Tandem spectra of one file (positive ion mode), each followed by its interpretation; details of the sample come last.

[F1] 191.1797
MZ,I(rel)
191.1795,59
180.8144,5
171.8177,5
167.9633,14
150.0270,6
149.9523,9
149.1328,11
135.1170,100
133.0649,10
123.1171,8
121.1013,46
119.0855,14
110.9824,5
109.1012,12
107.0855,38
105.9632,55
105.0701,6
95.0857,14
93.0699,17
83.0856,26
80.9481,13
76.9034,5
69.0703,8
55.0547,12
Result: Ion formula C14H23+; adduct and structure open. tR 5.5 min.
Assigned peaks: 55.0547 C4H7+ (C10H16 lost) | 69.0703 C5H9+ (C9H14 lost) | 83.0856 C6H11+ (C8H12 lost) | 93.0699 C7H9+ (C7H14 lost) | 95.0857 C7H11+ (C7H12 lost) | 105.0701 C8H9+ (C6H14 lost) | 107.0855 C8H11+ (C6H12 lost) | 109.1012 C8H13+ (C6H10 lost) | 119.0855 C9H11+ (C5H12 lost) | 121.1013 C9H13+ (C5H10 lost) | 123.1171 C9H15+ (C5H8 lost) | 135.1170 C10H15+ (C4H8 lost) | 149.1328 C11H17+ (C3H6 lost) | 191.1795 precursor

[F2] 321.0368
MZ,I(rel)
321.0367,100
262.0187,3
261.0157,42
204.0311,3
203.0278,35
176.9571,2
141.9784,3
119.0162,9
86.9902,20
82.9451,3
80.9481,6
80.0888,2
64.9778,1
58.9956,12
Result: Ion C14H13N2O3S2+, likely [M+H]+ of C14H12N2O3S2; structure open. Likely class: Carboxylic acids and derivatives. tR 5.4 min.
Assigned peaks: 58.9956 C2H3S+ | 86.9902 C3H3OS+ | 119.0162 C4H7O2S+ | 141.9784 C5H4NS2+ (C9H9NO3 lost) | 203.0278 C10H7N2OS+ (C4H6O2S lost) | 261.0157 C12H9N2OS2+ (C2H4O2 lost) | 321.0367 precursor
Structure candidates for C14H12N2O3S2 [M+H]+, most likely first: COC(=O)C1CSC(c2csc(-c3ccccc3O)n2)=N1 0.51 | COC(=O)C1CSC(C=Cc2nc3ccc(O)cc3s2)=N1 0.05 | none of these 0.44

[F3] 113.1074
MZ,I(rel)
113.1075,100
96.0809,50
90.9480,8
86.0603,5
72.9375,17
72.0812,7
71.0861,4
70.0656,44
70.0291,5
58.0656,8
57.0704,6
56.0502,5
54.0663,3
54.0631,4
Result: Ion C6H13N2+, likely [M+H]+ of C6H12N2; structure open. tR 5.5 min.
Assigned peaks: 56.0502 C3H6N+ (C3H7N lost) | 57.0704 C4H9+ (C2H4N2 lost) | 58.0656 C3H8N+ (C3H5N lost) | 70.0656 C4H8N+ (C2H5N lost) | 71.0861 C5H11+ (CH2N2 lost) | 72.0812 C4H10N+ (C2H3N lost) | 96.0809 C6H10N+ (NH3 lost) | 113.1075 precursor

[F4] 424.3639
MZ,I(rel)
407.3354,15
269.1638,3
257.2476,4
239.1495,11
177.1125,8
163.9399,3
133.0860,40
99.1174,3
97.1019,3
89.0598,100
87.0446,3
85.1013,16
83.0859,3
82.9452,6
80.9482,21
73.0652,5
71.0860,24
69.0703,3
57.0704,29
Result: [M+NH4]+ of C22H46O6: Laureth-5, CCCCCCCCCCCCOCCOCCOCCOCCOCCO, or an isomer much like it. Likely class: Organooxygen compounds. tR 7.1 min.
Assigned peaks: 57.0704 C4H9+ | 71.0860 C5H11+ | 73.0652 C4H9O+ | 85.1013 C6H13+ | 239.1495 C10H23O6+ (C12H27N lost)
Structure candidates for C22H46O6 [M+NH4]+, most likely first: Laureth-5, CCCCCCCCCCCCOCCOCCOCCOCCOCCO 0.34 | CCCCCC(C)CCCCCOCCOCCOCCOCCOCCO 0.07 | CCCCCCCCC(C)CCOCCOCCOCCOCCOCCO 0.06 | CCCCCCC(C)CCCCOCCOCCOCCOCCOCCO 0.03 | none of these 0.50

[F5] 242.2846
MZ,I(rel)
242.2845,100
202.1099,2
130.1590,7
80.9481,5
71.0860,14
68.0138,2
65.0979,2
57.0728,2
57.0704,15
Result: Ion formula C16H36N+; adduct and structure open. Likely class: Organonitrogen compounds. tR 5.4 min.
Assigned peaks: 57.0704 C4H9+ (C12H27N lost) | 71.0860 C5H11+ (C11H25N lost) | 130.1590 C8H20N+ (C8H16 lost) | 242.2845 precursor

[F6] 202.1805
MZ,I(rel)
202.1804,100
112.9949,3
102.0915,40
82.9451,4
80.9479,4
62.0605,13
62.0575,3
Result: Ion C11H24NO2+, likely [M+H]+ of C11H23NO2; structure open. tR 5.9 min.
Assigned peaks: 62.0605 C2H8NO+ (C9H16O lost) | 102.0915 C5H12NO+ (C6H12O lost) | 202.1804 precursor
Structure candidates for C11H23NO2 [M+H]+, most likely first: 4-Hydroxy-1-(2-hydroxyethyl)-2,2,6,6-tetramethylpiperidine, CC1(C)CC(O)CC(C)(C)N1CCO 0.37 | 1-(2-hydroxyethyl)-2,2,5,5-tetramethylpiperidin-4-ol, CC1(C)CN(CCO)C(C)(C)CC1O 0.04 | 1-(2-hydroxyethyl)-2,2,6,6-tetramethylpiperidin-3-ol, CC1(C)CCC(O)C(C)(C)N1CCO 0.04 | 2,2-diethyl-1-hydroxy-6,6-dimethylpiperidin-4-ol, CCC1(CC)CC(O)CC(C)(C)N1O 0.04 | 1-(2-hydroxyethyl)-2,2,5,6-tetramethylpiperidin-4-ol, CC1C(O)CC(C)(C)N(CCO)C1C 0.04 | none of these 0.47

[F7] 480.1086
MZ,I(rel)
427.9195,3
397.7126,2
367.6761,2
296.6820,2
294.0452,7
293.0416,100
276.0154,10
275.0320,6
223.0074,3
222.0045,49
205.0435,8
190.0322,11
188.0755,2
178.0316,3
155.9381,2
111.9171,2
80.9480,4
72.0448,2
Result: Ion C21H26N3O4S3+, likely [M+H]+ of C21H25N3O4S3; structure open. Likely class: Carboxylic acids and derivatives. tR 5.4 min.
Assigned peaks: 190.0322 C10H8NOS+ | 205.0435 C10H9N2OS+ | 222.0045 C10H8NOS2+ | 293.0416 C13H13N2O2S2+ (C8H13NO2S lost)

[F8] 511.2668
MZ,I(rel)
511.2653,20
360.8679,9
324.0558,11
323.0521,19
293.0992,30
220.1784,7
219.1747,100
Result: No confident match or formula. tR 5.2 min.

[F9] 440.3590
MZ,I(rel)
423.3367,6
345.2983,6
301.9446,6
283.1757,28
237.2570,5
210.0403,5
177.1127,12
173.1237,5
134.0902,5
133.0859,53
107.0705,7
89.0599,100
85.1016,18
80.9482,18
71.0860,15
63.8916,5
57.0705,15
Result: Ion C22H50NO7+, likely [M+NH4]+ of C22H46O7; structure open. Likely class: Organooxygen compounds. tR 6.2 min.
Assigned peaks: 57.0705 C4H9+ | 71.0860 C5H11+ | 85.1016 C6H13+ | 89.0599 C4H9O2+ | 107.0705 C4H11O3+ | 133.0859 C6H13O3+ | 177.1127 C8H17O4+ | 283.1757 C12H27O7+ (C10H23N lost)
Structure candidates for C22H46O7 [M+NH4]+, most likely first: CCCCCCCCCCOCCOCCOCCOCCOCCOCCO 0.45 | CC(C)CCCCCCCOCCOCCOCCOCCOCCOCCO 0.06 | none of these 0.49

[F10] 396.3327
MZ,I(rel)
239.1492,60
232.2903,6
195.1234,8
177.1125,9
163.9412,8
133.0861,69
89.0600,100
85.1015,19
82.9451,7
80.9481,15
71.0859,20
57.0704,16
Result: Ion C20H46NO6+, likely [M+NH4]+ of C20H42O6; structure open. Likely class: Organooxygen compounds. tR 6.2 min.
Assigned peaks: 57.0704 C4H9+ | 71.0859 C5H11+ | 85.1015 C6H13+ | 89.0600 C4H9O2+ | 133.0861 C6H13O3+ | 177.1125 C8H17O4+ | 195.1234 C8H19O5+ | 239.1492 C10H23O6+ (C10H23N lost)
Structure candidates for C20H42O6 [M+NH4]+, most likely first: 2-[2-[2-[2-(2-decoxyethoxy)ethoxy]ethoxy]ethoxy]ethanol, CCCCCCCCCCOCCOCCOCCOCCOCCO 0.52 | CCCCC(C)CCCCOCCOCCOCCOCCOCCO 0.06 | CCCCCCC(C)CCOCCOCCOCCOCCOCCO 0.05 | CC(C)CCCCCCCOCCOCCOCCOCCOCCO 0.04 | CCCCCC(C)CCCOCCOCCOCCOCCOCCO 0.04 | none of these 0.29

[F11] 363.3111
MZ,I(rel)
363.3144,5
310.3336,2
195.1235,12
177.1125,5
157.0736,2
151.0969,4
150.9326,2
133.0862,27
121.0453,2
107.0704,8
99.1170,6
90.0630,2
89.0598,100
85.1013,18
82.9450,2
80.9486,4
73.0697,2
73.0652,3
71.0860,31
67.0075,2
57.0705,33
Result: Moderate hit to 3,6,9,12-Tetraoxatetracosan-1-ol, C(C)CCCCCCCCCCOCCOCCOCCOCCO; C20H42O5 as [M+H]+. The formula is firmer than the structure. Chain isomers are possible. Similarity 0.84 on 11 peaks. tR 7.1 min.
Assigned peaks: 57.0705 C4H9+ | 71.0860 C5H11+ | 73.0652 C4H9O+ | 85.1013 C6H13+ | 99.1170 C7H15+ | 107.0704 C4H11O3+ | 151.0969 C6H15O4+ | 195.1235 C8H19O5+ (C12H24 lost) | 363.3144 precursor

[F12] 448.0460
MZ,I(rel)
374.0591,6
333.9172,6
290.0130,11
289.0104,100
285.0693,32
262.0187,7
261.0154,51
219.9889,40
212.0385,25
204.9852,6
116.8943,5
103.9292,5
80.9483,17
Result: Ion C19H18N3O4S3+, likely [M+H]+ of C19H17N3O4S3; structure open. tR 5.3 min.
Assigned peaks: 212.0385 C9H10NO3S+ | 219.9889 C10H6NOS2+ | 261.0154 C12H9N2OS2+ (C7H9NO3S lost) | 285.0693 C15H13N2O2S+ (C4H5NO2S2 lost) | 289.0104 C13H9N2O2S2+ (C6H9NO2S lost)

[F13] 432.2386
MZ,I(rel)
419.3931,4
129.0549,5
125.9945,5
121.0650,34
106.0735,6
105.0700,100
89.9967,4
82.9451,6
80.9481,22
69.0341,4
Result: Ion C24H34NO6+, likely [M+NH4]+ of C24H30O6; structure open. tR 6.9 min.
Assigned peaks: 69.0341 C4H5O+ | 105.0700 C8H9+ | 121.0650 C8H9O+ | 129.0549 C6H9O3+

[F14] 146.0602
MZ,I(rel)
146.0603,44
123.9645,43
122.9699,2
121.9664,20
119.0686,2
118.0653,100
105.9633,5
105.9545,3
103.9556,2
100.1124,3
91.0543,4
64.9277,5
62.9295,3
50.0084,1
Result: Ion formula C9H8NO+; adduct and structure open. tR 6.9 min.
Assigned peaks: 91.0543 C7H7+ (C2HNO lost) | 118.0653 C8H8N+ (CO lost) | 146.0603 precursor

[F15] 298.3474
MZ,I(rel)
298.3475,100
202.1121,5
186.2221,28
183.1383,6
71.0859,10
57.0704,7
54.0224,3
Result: Ion formula C20H44N+; adduct and structure open. Likely class: Organonitrogen compounds. tR 6.4 min.
Assigned peaks: 57.0704 C4H9+ | 71.0859 C5H11+ | 186.2221 C12H28N+ (C8H16 lost) | 298.3475 precursor

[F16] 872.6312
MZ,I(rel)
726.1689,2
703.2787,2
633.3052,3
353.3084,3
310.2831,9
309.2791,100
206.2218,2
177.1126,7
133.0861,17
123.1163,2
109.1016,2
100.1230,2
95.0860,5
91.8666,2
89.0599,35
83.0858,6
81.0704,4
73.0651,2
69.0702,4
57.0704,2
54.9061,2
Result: Ion C44H90NO15+, likely [M+NH4]+ of C44H86O15; structure open. tR 8.1 min.
Assigned peaks: 81.0704 C6H9+ | 83.0858 C6H11+ | 89.0599 C4H9O2+ | 95.0860 C7H11+ | 133.0861 C6H13O3+ | 177.1126 C8H17O4+ | 309.2791 C20H37O2+
Structure candidates for C44H86O15 [M+NH4]+, most likely first: CCCCCCCCC=CCCCCCCCC(=O)OCCOCCOCCOCCOCCOCCOCCOCCOCCOCCOCCOCCOCCO (in silico) 0.20 | none of these 0.80

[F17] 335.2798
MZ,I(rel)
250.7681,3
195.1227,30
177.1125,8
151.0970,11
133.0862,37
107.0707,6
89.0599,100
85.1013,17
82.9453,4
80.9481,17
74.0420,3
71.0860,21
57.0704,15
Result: Ion C18H39O5+, likely [M+H]+ of C18H38O5; structure open. Likely class: Organooxygen compounds. tR 6.2 min.
Assigned peaks: 57.0704 C4H9+ | 71.0860 C5H11+ | 85.1013 C6H13+ | 107.0707 C4H11O3+ | 151.0970 C6H15O4+ (C12H24O lost) | 195.1227 C8H19O5+ (C10H20 lost)
Structure candidates for C18H38O5 [M+H]+, most likely first: 2-[2-[2-(2-decoxyethoxy)ethoxy]ethoxy]ethanol, CCCCCCCCCCOCCOCCOCCOCCO 0.44 | 2-[2-[2-[2-(8-methylnonoxy)ethoxy]ethoxy]ethoxy]ethanol, CC(C)CCCCCCCOCCOCCOCCOCCO 0.04 | 2-[2-[2-[2-(3-methylnonoxy)ethoxy]ethoxy]ethoxy]ethanol, CCCCCCC(C)CCOCCOCCOCCOCCO 0.03 | none of these 0.49

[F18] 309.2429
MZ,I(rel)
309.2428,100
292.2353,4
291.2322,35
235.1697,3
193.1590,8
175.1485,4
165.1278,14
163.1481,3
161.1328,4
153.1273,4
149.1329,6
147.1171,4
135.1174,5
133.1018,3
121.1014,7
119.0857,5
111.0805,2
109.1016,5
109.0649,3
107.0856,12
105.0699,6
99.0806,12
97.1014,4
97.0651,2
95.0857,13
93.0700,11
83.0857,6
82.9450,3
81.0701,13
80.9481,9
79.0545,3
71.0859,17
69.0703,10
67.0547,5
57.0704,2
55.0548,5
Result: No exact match. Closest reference: FA 18:3;O ([M+H]+ 295.2268), shifted by +14.0157 (+CH2). Likely C19H32O3, observed as [M+H]+. Probably one more CH2 (methylated form or homolog); the site is not known. The link is tentative. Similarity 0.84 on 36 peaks. tR 6.3 min.
Assigned peaks: 55.0548 C4H7+ | 57.0704 C4H9+ | 67.0547 C5H7+ | 69.0703 C5H9+ | 71.0859 C5H11+ | 79.0545 C6H7+ | 81.0701 C6H9+ | 83.0857 C6H11+ | 93.0700 C7H9+ | 95.0857 C7H11+ | 97.0651 C6H9O+ | 97.1014 C7H13+ | 99.0806 C6H11O+ | 105.0699 C8H9+ | 107.0856 C8H11+ | 109.0649 C7H9O+ | 109.1016 C8H13+ | 111.0805 C7H11O+ (C12H22O2 lost) | 119.0857 C9H11+ (C10H22O3 lost) | 121.1014 C9H13+ (C10H20O3 lost) | 133.1018 C10H13+ (C9H20O3 lost) | 135.1174 C10H15+ (C9H18O3 lost) | 147.1171 C11H15+ (C8H18O3 lost) | 149.1329 C11H17+ (C8H16O3 lost) | 153.1273 C10H17O+ (C9H16O2 lost) | 161.1328 C12H17+ (C7H16O3 lost) | 163.1481 C12H19+ (C7H14O3 lost) | 165.1278 C11H17O+ (C8H16O2 lost) | 175.1485 C13H19+ (C6H14O3 lost) | 193.1590 C13H21O+ (C6H12O2 lost) | 291.2322 C19H31O2+ (H2O lost) | 309.2428 precursor

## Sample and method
Acquired on: Q Exactive
Run type: standard
Treatment: iron added
Project: Cheese culture extracts 20190516
